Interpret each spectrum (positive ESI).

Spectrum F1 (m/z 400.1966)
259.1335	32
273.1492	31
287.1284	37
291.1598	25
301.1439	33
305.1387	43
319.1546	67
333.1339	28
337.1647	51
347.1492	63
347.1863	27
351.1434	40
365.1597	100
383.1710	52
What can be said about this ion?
Likely formula C19H26O8 ([M+NH4]+, ion C19H30NO8+). Estimated probability 0.97. tR 6.4 min.
Assigned peaks: 259.1335 C16H19O3+ | 273.1492 C17H21O3+ | 287.1284 C17H19O4+ | 291.1598 C17H23O4+ | 301.1439 C18H21O4+ (CH9NO4 lost) | 305.1387 C17H21O5+ (C2H9NO3 lost) | 319.1546 C18H23O5+ (CH7NO3 lost) | 333.1339 C18H21O6+ (CH9NO2 lost) | 337.1647 C18H25O6+ (CH5NO2 lost) | 347.1492 C19H23O6+ (2 H2O + NH3 lost) | 365.1597 C19H25O7+ (H2O + NH3 lost) | 383.1710 C19H27O8+ (NH3 lost)

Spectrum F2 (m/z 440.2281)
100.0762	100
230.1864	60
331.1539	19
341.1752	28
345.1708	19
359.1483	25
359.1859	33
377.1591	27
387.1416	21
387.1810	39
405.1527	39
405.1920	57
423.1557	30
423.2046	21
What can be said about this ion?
Composition C22H34NO8+; not identified further. Estimated probability 0.98. tR 6.4 min.
Assigned peaks: 341.1752 C21H25O4+ (CH9NO4 lost) | 345.1708 C20H25O5+ (C2H9NO3 lost) | 359.1859 C21H27O5+ (CH7NO3 lost) | 387.1810 C22H27O6+ (2 H2O + NH3 lost) | 405.1920 C22H29O7+ (H2O + NH3 lost)

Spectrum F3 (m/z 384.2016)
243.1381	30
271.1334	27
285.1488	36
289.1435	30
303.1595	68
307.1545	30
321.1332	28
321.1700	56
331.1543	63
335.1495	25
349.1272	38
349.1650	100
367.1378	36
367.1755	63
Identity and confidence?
Likely formula C19H26O7 ([M+NH4]+, ion C19H30NO7+). Estimated probability 0.98. tR 6.4 min.
Assigned peaks: 243.1381 C16H19O2+ | 271.1334 C17H19O3+ | 285.1488 C18H21O3+ (CH9NO4 lost) | 289.1435 C17H21O4+ (C2H9NO3 lost) | 303.1595 C18H23O4+ (CH7NO3 lost) | 307.1545 C17H23O5+ (C2H7NO2 lost) | 321.1700 C18H25O5+ (CH5NO2 lost) | 331.1543 C19H23O5+ (2 H2O + NH3 lost) | 335.1495 C18H23O6+ (CH7NO lost) | 349.1650 C19H25O6+ (H2O + NH3 lost) | 367.1755 C19H27O7+ (NH3 lost)

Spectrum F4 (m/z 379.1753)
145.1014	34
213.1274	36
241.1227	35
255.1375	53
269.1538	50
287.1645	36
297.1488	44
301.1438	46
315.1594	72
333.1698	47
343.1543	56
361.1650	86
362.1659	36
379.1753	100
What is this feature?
Composition C20H27O7+; not identified further. Estimated probability 1.00. tR 6.4 min.
Assigned peaks: 213.1274 C15H17O+ | 241.1227 C16H17O2+ | 269.1538 C18H21O2+ | 287.1645 C18H23O3+ (C2H4O4 lost) | 297.1488 C19H21O3+ (CH6O4 lost) | 301.1438 C18H21O4+ (C2H6O3 lost) | 315.1594 C19H23O4+ (CH2O2 + H2O lost) | 333.1698 C19H25O5+ (CH2O2 lost) | 343.1543 C20H23O5+ (2 H2O lost) | 361.1650 C20H25O6+ (H2O lost) | 379.1753 C20H27O7+ precursor

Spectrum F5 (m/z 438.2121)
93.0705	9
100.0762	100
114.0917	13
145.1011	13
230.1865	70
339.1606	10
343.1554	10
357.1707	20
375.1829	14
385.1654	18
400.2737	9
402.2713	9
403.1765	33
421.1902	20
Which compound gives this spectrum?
Composition C22H32NO8+; not identified further. Estimated probability 0.98. tR 6.4 min.
Assigned peaks: 93.0705 C7H9+ | 339.1606 C21H23O4+ (CH9NO4 lost) | 343.1554 C20H23O5+ (C2H9NO3 lost) | 357.1707 C21H25O5+ (CH7NO3 lost) | 385.1654 C22H25O6+ (2 H2O + NH3 lost) | 403.1765 C22H27O7+ (H2O + NH3 lost)

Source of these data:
Source given for the study: environmental samples
Instrument: Q Exactive
Preparation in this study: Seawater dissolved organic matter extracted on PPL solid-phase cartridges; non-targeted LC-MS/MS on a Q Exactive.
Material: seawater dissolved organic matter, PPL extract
Extract: PPL solid-phase extraction
Setting: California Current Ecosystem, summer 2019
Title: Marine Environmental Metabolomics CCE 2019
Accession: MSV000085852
